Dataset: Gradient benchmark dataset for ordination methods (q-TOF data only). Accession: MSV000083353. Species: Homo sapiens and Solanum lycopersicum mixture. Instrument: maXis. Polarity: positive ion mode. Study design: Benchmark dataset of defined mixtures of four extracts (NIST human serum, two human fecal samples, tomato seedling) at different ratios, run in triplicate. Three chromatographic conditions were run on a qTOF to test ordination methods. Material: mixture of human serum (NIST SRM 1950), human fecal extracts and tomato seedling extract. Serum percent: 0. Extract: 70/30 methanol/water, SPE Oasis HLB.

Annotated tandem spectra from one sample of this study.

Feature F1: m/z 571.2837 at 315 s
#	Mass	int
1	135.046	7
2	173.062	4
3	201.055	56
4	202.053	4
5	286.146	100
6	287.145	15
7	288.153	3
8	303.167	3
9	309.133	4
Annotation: The ion is C34H39N2O6+. Likely class: Benzodioxoles. Confidence 1.00.
Assigned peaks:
287.145 C21H19O+
286.146 C17H20NO3+
201.055 C12H9O3+

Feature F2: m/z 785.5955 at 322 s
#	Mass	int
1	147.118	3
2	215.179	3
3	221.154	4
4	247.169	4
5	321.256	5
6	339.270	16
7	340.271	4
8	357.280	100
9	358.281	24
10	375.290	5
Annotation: The ion is C48H81O8+. Likely class: Steroids and steroid derivatives. Confidence 1.00.
Ranked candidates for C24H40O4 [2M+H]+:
Deoxycholic acid, CC(CCC(=O)O)C1CCC2C3CCC4CC(O)CCC4(C)C3CC(O)C12C 30%
ChenoDeoxyCholic acid, CC(CCC(=O)O)C1CCC2C3C(O)CC4CC(O)CCC4(C)C3CCC12C 13%
Hyodeoxycholic acid, CC(CCC(=O)O)C1CCC2C3CC(O)C4CC(O)CCC4(C)C3CCC12C 5%
CC(CCC(=O)O)C1CCC2C3CCC4CC(O)CCC4(C)C3C(O)CC12C 4%
1beta,3alpha-Dihydroxy-5beta-cholan-24-oic Acid, CC(CCC(=O)O)C1CCC2C3CCC4CC(O)CC(O)C4(C)C3CCC12C 3%
not listed 45%
Assigned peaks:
375.290 C24H39O3+
357.280 C24H37O2+
339.270 C24H35O+
247.169 C16H23O2+
221.154 C14H21O2+

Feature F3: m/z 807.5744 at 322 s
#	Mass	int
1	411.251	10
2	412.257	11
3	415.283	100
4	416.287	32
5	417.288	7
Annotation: The ion is C48H80NaO8+. Likely class: Steroids and steroid derivatives. Confidence 0.93.
Assigned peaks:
412.257 C24H37NaO4+•
411.251 C24H36NaO4+

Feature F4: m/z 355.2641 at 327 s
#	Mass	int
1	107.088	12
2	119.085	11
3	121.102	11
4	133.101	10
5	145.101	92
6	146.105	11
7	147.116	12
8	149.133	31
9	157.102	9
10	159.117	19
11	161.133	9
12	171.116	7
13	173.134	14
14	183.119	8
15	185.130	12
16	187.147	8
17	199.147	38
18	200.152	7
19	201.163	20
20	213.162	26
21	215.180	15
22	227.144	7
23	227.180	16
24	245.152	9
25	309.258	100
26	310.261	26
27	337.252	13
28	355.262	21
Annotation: The ion is C24H35O2+. Possibly formed in the source. Confidence 1.00.
Assigned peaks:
355.262 C24H35O2+ (precursor)
337.252 C24H33O+
309.258 C23H33+
227.180 C17H23+
227.144 C16H19O+
215.180 C16H23+
173.134 C13H17+
171.116 C13H15+
161.133 C12H17+
159.117 C12H15+
157.102 C12H13+
149.133 C11H17+
147.116 C11H15+
145.101 C11H13+
133.101 C10H13+
121.102 C9H13+
119.085 C9H11+

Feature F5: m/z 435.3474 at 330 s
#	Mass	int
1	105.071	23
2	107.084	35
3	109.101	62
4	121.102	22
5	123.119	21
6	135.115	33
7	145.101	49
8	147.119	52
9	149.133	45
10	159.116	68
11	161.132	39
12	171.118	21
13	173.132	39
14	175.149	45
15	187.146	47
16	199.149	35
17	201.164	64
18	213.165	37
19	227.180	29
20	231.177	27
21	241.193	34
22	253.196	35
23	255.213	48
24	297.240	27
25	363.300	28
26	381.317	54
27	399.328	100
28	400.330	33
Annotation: The ion is C27H47O4+. Confidence 1.00.
Assigned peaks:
399.328 C27H43O2+
381.317 C27H41O+
227.180 C17H23+
213.165 C16H21+
201.164 C15H21+
199.149 C15H19+
175.149 C13H19+
173.132 C13H17+
171.118 C13H15+
161.132 C12H17+
159.116 C12H15+
149.133 C11H17+
145.101 C11H13+
121.102 C9H13+
109.101 C8H13+
105.071 C8H9+

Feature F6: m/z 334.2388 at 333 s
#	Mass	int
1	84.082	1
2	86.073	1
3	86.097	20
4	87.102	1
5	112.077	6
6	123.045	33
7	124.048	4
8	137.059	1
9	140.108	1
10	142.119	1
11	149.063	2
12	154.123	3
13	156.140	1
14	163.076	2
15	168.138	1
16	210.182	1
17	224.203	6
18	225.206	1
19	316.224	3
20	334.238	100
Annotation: C20H32NO3+; most likely C20H31NO3 as [M+H]+. No structure assigned. Likely class: Piperidines. Confidence 0.96.
Ranked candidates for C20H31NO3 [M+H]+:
O=C(CCCCCCCCc1ccc(O)c(O)c1)N1CCCCC1 (in silico) 23%
not listed 77%
Assigned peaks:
334.238 C20H32NO3+ (precursor)
163.076 C10H11O2+
154.123 C9H16NO+
140.108 C8H14NO+
137.059 C8H9O2+
123.045 C7H7O2+
86.097 C5H12N+

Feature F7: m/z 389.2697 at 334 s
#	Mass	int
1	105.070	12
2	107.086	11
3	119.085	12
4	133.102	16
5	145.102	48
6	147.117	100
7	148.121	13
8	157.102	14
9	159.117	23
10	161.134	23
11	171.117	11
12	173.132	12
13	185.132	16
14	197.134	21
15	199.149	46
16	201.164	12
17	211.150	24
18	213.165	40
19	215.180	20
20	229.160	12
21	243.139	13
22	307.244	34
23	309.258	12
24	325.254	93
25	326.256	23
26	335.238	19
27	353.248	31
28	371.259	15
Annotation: The ion is C24H37O4+. Likely class: Steroids and steroid derivatives. Confidence 1.00.
Assigned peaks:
371.259 C24H35O3+
353.248 C24H33O2+
335.238 C24H31O+
325.254 C23H33O+
309.258 C23H33+
307.244 C23H31+
243.139 C16H19O2+
229.160 C16H21O+
215.180 C16H23+
213.165 C16H21+
201.164 C15H21+
199.149 C15H19+
197.134 C15H17+
185.132 C14H17+
173.132 C13H17+
171.117 C13H15+
161.134 C12H17+
159.117 C12H15+
157.102 C12H13+
147.117 C11H15+
145.102 C11H13+
133.102 C10H13+
119.085 C9H11+
107.086 C8H11+
105.070 C8H9+

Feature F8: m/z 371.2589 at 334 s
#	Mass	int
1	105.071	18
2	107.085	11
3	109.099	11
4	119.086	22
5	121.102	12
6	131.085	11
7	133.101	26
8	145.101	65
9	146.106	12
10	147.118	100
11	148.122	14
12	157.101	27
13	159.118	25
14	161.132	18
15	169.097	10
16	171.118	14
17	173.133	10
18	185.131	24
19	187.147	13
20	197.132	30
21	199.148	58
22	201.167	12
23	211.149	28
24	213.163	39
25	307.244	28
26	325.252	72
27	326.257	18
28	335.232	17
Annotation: The ion is C24H35O3+. Likely class: Steroids and steroid derivatives. Confidence 1.00.
Ranked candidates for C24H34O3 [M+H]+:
CC(CCC(=O)O)C1CCC2C3C=CC4C=CCCC4(C)C3CC(=O)C12C (in silico) 10%
3-Oxo-5beta-chola-8(14),11-dien-24-oic Acid, CC(CCC(=O)O)C1CCC2=C3CCC4CC(=O)CCC4(C)C3C=CC21C 4%
not listed 86%
Assigned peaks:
325.252 C23H33O+
307.244 C23H31+
213.163 C16H21+
211.149 C16H19+
199.148 C15H19+
197.132 C15H17+
187.147 C14H19+
173.133 C13H17+
171.118 C13H15+
161.132 C12H17+
157.101 C12H13+
147.118 C11H15+
145.101 C11H13+
133.101 C10H13+
131.085 C10H11+
121.102 C9H13+
119.086 C9H11+
107.085 C8H11+

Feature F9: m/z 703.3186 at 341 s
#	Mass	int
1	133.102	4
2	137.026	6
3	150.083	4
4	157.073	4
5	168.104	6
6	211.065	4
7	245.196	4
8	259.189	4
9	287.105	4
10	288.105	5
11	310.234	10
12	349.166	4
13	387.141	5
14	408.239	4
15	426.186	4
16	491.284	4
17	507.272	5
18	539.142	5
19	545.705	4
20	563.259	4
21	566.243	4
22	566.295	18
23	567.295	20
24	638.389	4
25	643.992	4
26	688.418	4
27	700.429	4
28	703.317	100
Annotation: Best formula C36H40F2N8O5 as [M+H]+; not identified further.
Assigned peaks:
703.317 C36H41F2N8O5+ (precursor)
259.189 C10H23N6O2+
168.104 C6H15FNO3+
150.083 C5H10F2N3+
137.026 C5H2FN4+

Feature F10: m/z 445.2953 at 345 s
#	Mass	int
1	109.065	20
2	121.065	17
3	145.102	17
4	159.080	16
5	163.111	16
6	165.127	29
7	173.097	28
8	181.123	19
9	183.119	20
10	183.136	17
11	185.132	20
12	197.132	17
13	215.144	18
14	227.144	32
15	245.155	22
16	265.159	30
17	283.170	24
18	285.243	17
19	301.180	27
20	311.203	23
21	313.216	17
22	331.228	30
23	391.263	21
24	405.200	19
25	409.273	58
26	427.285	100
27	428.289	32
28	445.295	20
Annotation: The ion is C27H41O5+. Confidence 0.99.
Assigned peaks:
445.295 C27H41O5+ (precursor)
427.285 C27H39O4+
409.273 C27H37O3+
391.263 C27H35O2+
331.228 C21H31O3+
313.216 C21H29O2+
311.203 C21H27O2+
301.180 C19H25O3+
285.243 C17H33O3+
283.170 C19H23O2+
245.155 C16H21O2+
227.144 C16H19O+
215.144 C15H19O+
197.132 C15H17+
185.132 C14H17+
181.123 C11H17O2+
173.097 C12H13O+
165.127 C11H17O+
159.080 C11H11O+
145.102 C11H13+
121.065 C8H9O+
109.065 C7H9O+

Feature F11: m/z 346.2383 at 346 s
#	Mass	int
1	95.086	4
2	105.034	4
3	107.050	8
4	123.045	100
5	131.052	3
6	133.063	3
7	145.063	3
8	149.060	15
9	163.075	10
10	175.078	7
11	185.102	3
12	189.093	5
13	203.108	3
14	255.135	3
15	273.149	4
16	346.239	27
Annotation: The ion is C21H32NO3+. Confidence 0.99.
Assigned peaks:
346.239 C21H32NO3+ (precursor)
163.075 C10H11O2+
149.060 C9H9O2+
123.045 C7H7O2+
107.050 C7H7O+

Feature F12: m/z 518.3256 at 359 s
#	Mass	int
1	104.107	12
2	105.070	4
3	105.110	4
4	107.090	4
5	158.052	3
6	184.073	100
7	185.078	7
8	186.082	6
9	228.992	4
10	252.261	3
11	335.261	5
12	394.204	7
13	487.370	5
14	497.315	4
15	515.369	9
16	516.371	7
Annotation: Level 3: LPC 18:3 | C26H48NO7P | [M+H]+.
Assigned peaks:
184.073 C5H15NO4P+
104.107 C5H14NO+

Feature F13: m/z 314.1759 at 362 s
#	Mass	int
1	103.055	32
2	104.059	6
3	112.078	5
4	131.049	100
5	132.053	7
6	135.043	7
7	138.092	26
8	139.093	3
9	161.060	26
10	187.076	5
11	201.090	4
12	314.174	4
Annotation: The ion is C19H24NO3+. Likely class: Benzodioxoles. Confidence 1.00.
Assigned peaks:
314.174 C19H24NO3+ (precursor)
187.076 C12H11O2+
161.060 C10H9O2+
138.092 C8H12NO+
131.049 C9H7O+
103.055 C8H7+

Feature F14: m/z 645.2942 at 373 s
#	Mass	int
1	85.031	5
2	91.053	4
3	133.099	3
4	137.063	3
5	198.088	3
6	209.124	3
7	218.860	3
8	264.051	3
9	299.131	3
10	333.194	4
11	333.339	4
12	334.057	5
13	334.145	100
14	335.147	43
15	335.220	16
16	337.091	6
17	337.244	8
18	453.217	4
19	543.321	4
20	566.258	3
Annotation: Not annotated.

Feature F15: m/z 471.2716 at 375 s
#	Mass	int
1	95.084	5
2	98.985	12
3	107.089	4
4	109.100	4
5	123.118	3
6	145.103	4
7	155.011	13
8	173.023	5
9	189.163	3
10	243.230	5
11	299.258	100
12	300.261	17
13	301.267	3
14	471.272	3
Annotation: Lipid LPG 15:0 (C21H43O9P, [M+H]+); chains and positions are not fixed. Confidence 0.93.
Assigned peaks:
471.272 C21H44O9P+ (precursor)
299.258 C18H35O3+
155.011 C3H8O5P+
98.985 H4O4P+

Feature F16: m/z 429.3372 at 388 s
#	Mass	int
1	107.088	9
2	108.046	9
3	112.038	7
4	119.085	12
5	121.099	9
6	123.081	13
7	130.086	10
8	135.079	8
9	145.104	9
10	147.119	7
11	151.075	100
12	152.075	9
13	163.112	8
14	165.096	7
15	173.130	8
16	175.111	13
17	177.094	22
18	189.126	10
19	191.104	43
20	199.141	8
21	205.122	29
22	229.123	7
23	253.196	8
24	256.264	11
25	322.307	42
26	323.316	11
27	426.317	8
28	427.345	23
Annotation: The ion is C28H45O3+. Confidence 0.95.
Assigned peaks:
253.196 C19H25+
229.123 C15H17O2+
205.122 C13H17O2+
175.111 C12H15O+
163.112 C11H15O+
151.075 C9H11O2+
123.081 C8H11O+
119.085 C9H11+

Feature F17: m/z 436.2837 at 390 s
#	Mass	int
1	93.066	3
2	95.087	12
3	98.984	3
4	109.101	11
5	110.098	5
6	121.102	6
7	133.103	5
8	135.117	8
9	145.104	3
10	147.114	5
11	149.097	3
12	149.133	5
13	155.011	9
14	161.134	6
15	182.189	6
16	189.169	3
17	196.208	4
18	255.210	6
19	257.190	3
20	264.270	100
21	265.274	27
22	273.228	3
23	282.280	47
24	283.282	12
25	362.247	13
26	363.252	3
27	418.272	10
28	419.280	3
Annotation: Best ion formula, uncertain: C21H43NO6P+. Confidence 0.67.
Assigned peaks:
418.272 C21H41NO5P+
362.247 C18H37NO4P+
282.280 C18H36NO+
264.270 C18H34N+
255.210 C19H27+
155.011 C3H8O5P+
149.133 C11H17+
135.117 C10H15+
109.101 C8H13+
95.087 C7H11+

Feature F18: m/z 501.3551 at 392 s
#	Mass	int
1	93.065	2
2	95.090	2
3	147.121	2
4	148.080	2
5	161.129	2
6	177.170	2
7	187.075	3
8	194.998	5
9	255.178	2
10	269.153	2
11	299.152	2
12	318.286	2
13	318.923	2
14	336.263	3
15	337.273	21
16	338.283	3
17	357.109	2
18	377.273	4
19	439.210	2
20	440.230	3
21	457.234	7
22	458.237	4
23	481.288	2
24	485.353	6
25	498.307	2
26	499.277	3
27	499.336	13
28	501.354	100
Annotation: No confident match or formula.

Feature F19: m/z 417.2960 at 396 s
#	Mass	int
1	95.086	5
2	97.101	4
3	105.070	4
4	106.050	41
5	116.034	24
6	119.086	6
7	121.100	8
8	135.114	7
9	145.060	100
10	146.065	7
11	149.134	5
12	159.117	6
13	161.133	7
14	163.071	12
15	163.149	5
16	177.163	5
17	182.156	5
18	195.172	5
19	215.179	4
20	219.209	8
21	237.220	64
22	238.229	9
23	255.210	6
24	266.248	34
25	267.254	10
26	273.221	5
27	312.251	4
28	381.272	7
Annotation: C21H41N2O6+; most likely C21H40N2O6 as [M+H]+. No structure assigned. Confidence 0.95.
Ranked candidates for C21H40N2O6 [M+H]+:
CCCCCCCCCCCCCC(O)CC(=O)NCC(=O)NC(CO)C(=O)O (in silico) 18%
CC(C)CCCCCCCCCCC(O)CC(=O)NCC(=O)NC(CO)C(=O)O (in silico) 4%
not listed 78%
Assigned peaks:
273.221 C19H29O+
266.248 C17H32NO+
255.210 C19H27+
237.220 C16H29O+
215.179 C16H23+
177.163 C13H21+
163.071 C5H11N2O4+
161.133 C12H17+
159.117 C12H15+
145.060 C5H9N2O3+
119.086 C9H11+
116.034 C4H6NO3+
106.050 C3H8NO3+
105.070 C8H9+
95.086 C7H11+

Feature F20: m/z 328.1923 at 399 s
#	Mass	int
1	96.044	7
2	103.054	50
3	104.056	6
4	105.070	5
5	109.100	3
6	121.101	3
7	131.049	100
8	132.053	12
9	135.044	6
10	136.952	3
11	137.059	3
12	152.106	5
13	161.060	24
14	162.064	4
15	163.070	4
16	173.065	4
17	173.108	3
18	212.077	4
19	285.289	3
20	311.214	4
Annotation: The ion is C20H26NO3+. Confidence 1.00.
Assigned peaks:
161.060 C10H9O2+
135.044 C8H7O2+
131.049 C9H7O+
105.070 C8H9+
103.054 C8H7+
96.044 C5H6NO+

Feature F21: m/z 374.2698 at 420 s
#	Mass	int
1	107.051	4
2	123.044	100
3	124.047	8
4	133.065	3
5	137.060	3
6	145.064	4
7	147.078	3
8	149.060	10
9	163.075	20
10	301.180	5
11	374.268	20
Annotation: The ion is C23H36NO3+. Likely class: Phenols. Confidence 1.00.
Assigned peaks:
374.268 C23H36NO3+ (precursor)
301.180 C19H25O3+
163.075 C10H11O2+
149.060 C9H9O2+
145.064 C10H9O+
123.044 C7H7O2+

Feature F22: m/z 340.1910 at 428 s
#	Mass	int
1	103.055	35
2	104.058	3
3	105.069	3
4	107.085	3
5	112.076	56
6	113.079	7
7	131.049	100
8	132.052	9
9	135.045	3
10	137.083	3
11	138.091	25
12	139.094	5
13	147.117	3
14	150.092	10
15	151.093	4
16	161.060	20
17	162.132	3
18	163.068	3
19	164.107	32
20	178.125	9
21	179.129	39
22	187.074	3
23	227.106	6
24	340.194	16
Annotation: The ion is C21H26NO3+. Likely class: Benzodioxoles. Confidence 0.99.
Assigned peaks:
340.194 C21H26NO3+ (precursor)
227.106 C15H15O2+
164.107 C10H14NO+
161.060 C10H9O2+
150.092 C9H12NO+
138.091 C8H12NO+
131.049 C9H7O+
112.076 C6H10NO+
